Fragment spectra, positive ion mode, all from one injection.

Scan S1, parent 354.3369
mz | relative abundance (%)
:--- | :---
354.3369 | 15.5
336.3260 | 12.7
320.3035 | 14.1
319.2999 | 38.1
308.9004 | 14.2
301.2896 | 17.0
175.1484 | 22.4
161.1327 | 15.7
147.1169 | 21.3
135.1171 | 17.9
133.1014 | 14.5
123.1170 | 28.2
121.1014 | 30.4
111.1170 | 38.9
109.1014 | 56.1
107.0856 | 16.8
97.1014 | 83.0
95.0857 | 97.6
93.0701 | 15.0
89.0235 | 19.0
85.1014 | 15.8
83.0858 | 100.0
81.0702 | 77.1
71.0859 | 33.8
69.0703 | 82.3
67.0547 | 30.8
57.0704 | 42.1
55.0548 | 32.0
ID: Fragments: 109.1014 C8H13+, 97.1014 C7H13+, 95.0857 C7H11+, 83.0858 C6H11+, 81.0702 C6H9+, 69.0703 C5H9+. The ion is C22H44NO2+. Elutes at 393 s.

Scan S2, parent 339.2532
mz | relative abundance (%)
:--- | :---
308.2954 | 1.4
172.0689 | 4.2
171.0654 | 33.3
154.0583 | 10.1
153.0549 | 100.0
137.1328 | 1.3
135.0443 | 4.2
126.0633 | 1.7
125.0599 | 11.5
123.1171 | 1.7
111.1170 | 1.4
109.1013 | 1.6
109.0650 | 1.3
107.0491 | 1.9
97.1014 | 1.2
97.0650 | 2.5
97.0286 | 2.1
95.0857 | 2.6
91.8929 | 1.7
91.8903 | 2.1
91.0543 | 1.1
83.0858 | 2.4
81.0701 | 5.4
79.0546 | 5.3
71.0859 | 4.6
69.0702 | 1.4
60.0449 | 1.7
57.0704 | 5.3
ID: Fragments: 171.0654 C8H11O4+, 153.0549 C8H9O3+, 125.0599 C7H9O2+. Ion C20H35O4+, likely [M+H]+ of C20H34O4; structure open. Elutes at 394 s.

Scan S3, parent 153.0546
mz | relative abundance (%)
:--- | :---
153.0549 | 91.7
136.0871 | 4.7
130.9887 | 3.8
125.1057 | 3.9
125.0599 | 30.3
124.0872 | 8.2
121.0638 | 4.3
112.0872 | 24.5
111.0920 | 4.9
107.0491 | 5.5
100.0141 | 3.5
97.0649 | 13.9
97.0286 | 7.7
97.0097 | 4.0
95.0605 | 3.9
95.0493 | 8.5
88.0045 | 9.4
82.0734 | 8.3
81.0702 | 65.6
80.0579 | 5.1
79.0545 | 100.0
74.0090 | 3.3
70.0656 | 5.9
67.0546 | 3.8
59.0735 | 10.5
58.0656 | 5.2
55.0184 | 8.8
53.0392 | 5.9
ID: Peaks explained: 81.0702 C6H9+, 79.0545 C6H7+. The ion is C8H9O3+. Elutes at 395 s.
Ranked candidates: 31% Tetrahydrophthalic anhydride, O=C1OC(=O)C2CC=CCC12 as [M+H]+; 8% cyclohex-4-ene-1,2-dicarboxylic acid, O=C(O)C1CC=CCC1C(=O)O as [M+H-H2O]+; 61% something else

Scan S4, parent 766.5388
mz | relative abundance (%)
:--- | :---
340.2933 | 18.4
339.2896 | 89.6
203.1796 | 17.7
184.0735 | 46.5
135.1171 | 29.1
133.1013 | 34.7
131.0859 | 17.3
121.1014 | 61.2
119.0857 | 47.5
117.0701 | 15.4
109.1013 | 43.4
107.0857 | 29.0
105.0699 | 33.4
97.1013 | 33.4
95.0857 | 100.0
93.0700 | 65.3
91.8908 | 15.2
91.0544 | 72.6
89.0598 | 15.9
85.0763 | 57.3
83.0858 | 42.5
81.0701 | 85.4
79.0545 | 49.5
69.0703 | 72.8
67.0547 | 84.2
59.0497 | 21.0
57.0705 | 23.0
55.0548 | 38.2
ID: Assigned ions: 339.2896 C21H39O3+, 95.0857 C7H11+, 81.0701 C6H9+. The ion is C43H77NO8P+. Class: Glycerophospholipids. Elutes at 397 s.

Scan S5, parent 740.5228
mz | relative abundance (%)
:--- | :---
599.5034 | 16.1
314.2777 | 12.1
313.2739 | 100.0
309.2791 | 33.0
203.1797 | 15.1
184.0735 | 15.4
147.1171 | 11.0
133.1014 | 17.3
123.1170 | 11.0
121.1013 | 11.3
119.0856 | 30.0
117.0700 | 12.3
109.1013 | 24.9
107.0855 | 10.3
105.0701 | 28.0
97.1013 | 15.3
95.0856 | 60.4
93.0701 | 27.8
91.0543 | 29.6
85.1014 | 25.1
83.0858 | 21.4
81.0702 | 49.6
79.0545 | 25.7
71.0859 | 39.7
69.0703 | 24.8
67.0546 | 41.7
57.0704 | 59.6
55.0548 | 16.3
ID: Peaks explained: 313.2739 C19H37O3+, 95.0856 C7H11+, 57.0704 C4H9+. The ion is C41H75NO8P+. Elutes at 397 s.

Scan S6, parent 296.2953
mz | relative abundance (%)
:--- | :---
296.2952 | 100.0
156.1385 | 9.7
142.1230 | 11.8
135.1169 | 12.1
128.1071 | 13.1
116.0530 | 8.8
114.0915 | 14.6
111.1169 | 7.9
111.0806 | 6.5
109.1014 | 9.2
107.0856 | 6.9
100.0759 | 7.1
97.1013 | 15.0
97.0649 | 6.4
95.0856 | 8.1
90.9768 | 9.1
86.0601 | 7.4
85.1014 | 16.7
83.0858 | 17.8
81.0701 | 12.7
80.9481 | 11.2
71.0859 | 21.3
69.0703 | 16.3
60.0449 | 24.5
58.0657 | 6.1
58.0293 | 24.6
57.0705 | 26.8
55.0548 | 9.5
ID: Main product ions: 58.0293 C2H4NO+, 57.0705 C4H9+. The ion is C19H38NO+. Elutes at 399 s.

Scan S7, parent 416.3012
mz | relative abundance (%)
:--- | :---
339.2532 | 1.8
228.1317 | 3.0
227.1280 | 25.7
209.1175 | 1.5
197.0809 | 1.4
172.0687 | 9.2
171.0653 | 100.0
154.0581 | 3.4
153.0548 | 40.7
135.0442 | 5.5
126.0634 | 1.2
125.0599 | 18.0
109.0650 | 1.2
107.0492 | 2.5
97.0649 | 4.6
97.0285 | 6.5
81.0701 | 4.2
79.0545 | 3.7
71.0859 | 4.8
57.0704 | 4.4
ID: Assigned ions: 227.1280 C12H19O4+, 171.0653 C8H11O4+, 153.0548 C8H9O3+, 135.0442 C8H7O2+, 125.0599 C7H9O2+, 97.0285 C5H5O2+. The ion is C22H42NO6+. Elutes at 400 s.

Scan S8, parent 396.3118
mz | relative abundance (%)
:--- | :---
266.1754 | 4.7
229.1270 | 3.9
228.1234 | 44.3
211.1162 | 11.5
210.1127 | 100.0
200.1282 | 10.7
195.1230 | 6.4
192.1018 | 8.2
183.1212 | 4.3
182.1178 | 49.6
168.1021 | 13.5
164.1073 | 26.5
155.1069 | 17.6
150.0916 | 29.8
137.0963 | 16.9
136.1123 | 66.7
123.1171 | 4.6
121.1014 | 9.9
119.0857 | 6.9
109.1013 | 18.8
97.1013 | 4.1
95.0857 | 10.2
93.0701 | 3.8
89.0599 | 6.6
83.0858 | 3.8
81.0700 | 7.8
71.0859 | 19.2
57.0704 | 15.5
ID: Assigned ions: 210.1127 C11H16NO3+, 182.1178 C10H16NO2+, 136.1123 C9H14N+. The ion is C23H42NO4+. Class: Fatty Acyls. Elutes at 401 s.

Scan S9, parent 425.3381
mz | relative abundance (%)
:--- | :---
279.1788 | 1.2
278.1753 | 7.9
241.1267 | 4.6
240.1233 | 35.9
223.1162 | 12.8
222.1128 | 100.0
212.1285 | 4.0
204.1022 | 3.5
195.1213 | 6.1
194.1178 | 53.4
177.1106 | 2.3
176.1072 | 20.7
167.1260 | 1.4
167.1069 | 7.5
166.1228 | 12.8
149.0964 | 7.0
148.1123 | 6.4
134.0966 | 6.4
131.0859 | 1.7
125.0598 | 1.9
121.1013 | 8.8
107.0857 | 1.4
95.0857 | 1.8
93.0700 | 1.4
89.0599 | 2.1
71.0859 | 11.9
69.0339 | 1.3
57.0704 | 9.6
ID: Peaks explained: 240.1233 C12H18NO4+, 222.1128 C12H16NO3+, 194.1178 C11H16NO2+. Ion C24H45N2O4+, likely [M+NH4]+ of C24H41NO4; structure open. Elutes at 403 s.

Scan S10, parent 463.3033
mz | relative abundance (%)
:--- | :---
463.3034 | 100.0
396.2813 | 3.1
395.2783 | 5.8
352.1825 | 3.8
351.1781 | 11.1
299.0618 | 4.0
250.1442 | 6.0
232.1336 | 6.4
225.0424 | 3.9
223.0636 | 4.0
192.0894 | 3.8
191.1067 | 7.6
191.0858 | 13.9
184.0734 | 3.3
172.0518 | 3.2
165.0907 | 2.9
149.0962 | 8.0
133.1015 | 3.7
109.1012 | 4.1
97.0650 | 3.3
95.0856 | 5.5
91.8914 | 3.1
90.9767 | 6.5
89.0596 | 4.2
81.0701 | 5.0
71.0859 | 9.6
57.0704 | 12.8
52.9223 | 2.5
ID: The ion is C25H44NaO6+. This ion alone may not settle the call. Elutes at 404 s.

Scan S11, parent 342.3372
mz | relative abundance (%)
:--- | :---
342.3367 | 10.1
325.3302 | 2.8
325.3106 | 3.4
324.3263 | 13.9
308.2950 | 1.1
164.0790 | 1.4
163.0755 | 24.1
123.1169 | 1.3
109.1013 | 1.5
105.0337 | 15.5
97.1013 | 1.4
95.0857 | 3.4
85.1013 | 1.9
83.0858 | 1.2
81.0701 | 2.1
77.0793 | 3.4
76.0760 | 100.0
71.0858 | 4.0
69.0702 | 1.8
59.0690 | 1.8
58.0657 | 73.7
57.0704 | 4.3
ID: Fragment formulas: 324.3263 C21H42NO+, 76.0760 C3H10NO+, 58.0657 C3H8N+. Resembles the [M+H]+ spectrum of Lauric isopropanolamide (CCCCCCCCCCCC(=O)NCC(C)O, m/z 258.2428); the precursor differs by +C6H12. (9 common, 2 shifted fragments) So [M+H]+ of C21H43NO2. Likely change: C6H12 more (longer chain). The link is tentative. Elutes at 405 s.

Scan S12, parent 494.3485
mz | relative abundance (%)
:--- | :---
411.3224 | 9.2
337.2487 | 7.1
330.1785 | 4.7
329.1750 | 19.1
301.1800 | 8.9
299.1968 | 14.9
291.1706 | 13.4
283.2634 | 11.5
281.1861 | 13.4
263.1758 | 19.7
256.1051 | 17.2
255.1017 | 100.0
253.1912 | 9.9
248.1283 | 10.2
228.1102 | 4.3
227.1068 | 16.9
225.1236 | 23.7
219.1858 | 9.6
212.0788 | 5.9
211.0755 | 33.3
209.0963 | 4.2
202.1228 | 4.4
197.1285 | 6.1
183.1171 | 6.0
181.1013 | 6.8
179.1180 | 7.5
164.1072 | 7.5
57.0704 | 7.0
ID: Peaks explained: 283.2634 C18H35O2+, 255.1017 C16H15O3+, 227.1068 C15H15O2+, 211.0755 C14H11O2+. Ion C28H48NO6+, likely [M+NH4]+ of C28H44O6; structure open. Elutes at 407 s.

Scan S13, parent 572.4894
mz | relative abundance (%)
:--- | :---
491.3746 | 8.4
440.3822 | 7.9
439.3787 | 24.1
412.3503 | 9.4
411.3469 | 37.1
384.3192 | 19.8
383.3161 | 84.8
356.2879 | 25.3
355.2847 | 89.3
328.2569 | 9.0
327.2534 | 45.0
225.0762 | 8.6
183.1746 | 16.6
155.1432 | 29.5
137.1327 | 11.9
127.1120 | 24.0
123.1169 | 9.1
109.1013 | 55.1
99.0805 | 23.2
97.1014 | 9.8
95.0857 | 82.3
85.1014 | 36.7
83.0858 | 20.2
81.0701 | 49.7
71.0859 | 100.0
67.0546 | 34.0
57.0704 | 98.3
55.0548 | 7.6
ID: Fragment formulas: 383.3161 C23H43O4+, 355.2847 C21H39O4+, 109.1013 C8H13+, 95.0857 C7H11+, 71.0859 C5H11+, 57.0704 C4H9+. triacylglycerol; TG 30:0; C33H62O6; [M+NH4]+. Elutes at 410 s.

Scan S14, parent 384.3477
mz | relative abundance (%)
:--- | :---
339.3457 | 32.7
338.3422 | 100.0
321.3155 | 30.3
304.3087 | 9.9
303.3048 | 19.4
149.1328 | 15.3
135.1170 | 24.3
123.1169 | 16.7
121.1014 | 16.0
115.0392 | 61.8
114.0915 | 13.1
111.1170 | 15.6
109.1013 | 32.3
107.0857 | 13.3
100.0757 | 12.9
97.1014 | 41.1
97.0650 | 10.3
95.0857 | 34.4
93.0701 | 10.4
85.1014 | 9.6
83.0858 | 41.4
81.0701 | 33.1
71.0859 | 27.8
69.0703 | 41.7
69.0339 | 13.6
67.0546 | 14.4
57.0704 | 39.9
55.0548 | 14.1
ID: Fragments: 338.3422 C22H44NO+, 115.0392 C5H7O3+, 69.0703 C5H9+. Ion C23H46NO3+, likely [M+H]+ of C23H45NO3; structure open. Elutes at 411 s.

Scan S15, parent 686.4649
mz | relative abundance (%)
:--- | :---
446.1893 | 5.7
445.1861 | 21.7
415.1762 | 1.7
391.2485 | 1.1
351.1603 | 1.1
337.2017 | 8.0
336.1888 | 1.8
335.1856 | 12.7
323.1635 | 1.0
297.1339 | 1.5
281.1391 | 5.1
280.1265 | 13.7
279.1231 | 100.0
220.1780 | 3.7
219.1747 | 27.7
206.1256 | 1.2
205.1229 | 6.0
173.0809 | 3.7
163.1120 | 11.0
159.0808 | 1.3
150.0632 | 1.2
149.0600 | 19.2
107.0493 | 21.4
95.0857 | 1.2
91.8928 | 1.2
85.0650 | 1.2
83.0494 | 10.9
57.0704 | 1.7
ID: Fragment formulas: 445.1861 C24H29O8+, 335.1856 C19H27O5+, 279.1231 C15H19O5+, 219.1747 C15H23O+, 149.0600 C9H9O2+, 107.0493 C7H7O+. Ion C40H64NO8+, likely [M+NH4]+ of C40H60O8; structure open. Elutes at 412 s.
Ranked candidates for C40H60O8 [M+NH4]+: 19% CC(C)(C)c1cc(CCC(=O)OCC2(COC(=O)CCc3cc(C(C)(C)C)c(O)c(C(C)(C)C)c3)COCOC2)cc(C(C)(C)C)c1O (in silico); 5% CC(COC=O)(COC(=O)CCc1cc(C(C)(C)C)c(O)c(C(C)(C)C)c1)COC(=O)CCc1cc(C(C)(C)C)c(O)c(C(C)(C)C)c1; 76% something else

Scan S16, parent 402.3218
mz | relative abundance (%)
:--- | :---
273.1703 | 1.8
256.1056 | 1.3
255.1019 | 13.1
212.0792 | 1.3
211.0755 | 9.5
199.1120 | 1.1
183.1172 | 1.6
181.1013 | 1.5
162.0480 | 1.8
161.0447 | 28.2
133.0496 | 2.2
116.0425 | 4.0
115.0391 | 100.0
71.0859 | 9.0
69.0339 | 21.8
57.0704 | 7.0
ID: Main product ions: 161.0447 C6H9O5+, 115.0391 C5H7O3+, 71.0859 C5H11+, 69.0339 C4H5O+, 57.0704 C4H9+. The ion is C22H44NO5+. Elutes at 414 s.

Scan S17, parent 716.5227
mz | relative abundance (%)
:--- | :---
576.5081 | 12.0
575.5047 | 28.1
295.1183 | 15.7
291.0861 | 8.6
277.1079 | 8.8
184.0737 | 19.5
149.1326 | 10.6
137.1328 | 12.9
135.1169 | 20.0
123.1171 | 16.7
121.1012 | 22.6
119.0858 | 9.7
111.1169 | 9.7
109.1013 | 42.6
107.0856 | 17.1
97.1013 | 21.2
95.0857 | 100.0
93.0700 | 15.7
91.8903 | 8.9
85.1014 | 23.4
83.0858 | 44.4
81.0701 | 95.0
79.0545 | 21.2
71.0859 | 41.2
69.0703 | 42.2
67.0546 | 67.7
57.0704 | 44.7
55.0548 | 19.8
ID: Peaks explained: 95.0857 C7H11+, 81.0701 C6H9+. The ion is C39H75NO8P+. Elutes at 415 s.

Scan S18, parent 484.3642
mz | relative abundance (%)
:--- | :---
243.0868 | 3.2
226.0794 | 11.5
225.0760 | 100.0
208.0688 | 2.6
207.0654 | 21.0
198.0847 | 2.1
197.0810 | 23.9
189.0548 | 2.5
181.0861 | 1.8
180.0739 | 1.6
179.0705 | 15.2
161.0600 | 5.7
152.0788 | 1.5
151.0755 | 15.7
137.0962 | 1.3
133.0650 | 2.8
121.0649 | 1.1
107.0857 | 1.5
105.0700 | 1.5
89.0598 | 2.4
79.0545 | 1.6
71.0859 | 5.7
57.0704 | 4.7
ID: Fragments: 225.0760 C11H13O5+, 207.0654 C11H11O4+, 197.0810 C10H13O4+, 151.0755 C9H11O2+. Ion C27H50NO6+, likely [M+NH4]+ of C27H46O6; structure open. Elutes at 418 s.

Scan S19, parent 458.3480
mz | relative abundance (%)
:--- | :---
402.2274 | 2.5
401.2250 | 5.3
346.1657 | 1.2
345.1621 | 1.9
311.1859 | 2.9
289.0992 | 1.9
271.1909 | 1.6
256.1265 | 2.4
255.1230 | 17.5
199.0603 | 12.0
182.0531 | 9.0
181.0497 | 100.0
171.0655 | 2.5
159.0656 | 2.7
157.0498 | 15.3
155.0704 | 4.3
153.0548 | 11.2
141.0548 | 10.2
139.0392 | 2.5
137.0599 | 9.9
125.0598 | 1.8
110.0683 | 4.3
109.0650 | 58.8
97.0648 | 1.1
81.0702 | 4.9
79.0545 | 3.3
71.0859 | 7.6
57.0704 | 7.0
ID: Fragment formulas: 199.0603 C9H11O5+, 181.0497 C9H9O4+, 157.0498 C7H9O4+, 109.0650 C7H9O+. The ion is C25H48NO6+. Elutes at 419 s.

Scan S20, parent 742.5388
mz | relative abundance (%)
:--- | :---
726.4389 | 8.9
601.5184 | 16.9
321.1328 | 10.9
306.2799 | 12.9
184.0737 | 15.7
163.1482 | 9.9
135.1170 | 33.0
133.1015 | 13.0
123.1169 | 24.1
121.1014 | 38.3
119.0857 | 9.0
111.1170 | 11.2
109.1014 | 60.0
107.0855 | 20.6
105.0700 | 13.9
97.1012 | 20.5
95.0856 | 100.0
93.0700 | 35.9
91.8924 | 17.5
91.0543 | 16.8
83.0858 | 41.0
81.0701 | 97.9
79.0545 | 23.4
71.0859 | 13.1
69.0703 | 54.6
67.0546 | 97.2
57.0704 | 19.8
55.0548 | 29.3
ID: Main product ions: 109.1014 C8H13+, 95.0856 C7H11+, 81.0701 C6H9+, 67.0546 C5H7+. The ion is C41H77NO8P+. Elutes at 420 s.

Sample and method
Organism or sample type: Mus musculus
Acquired on: Q Exactive
Preparation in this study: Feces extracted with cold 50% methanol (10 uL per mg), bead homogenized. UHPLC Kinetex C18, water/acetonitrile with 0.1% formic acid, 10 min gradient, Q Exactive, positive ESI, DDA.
Method: C18 positive mode DDA Q Exactive
Study: Maternal Infant Mouse Antibiotics
Keywords: antibiotics, milk
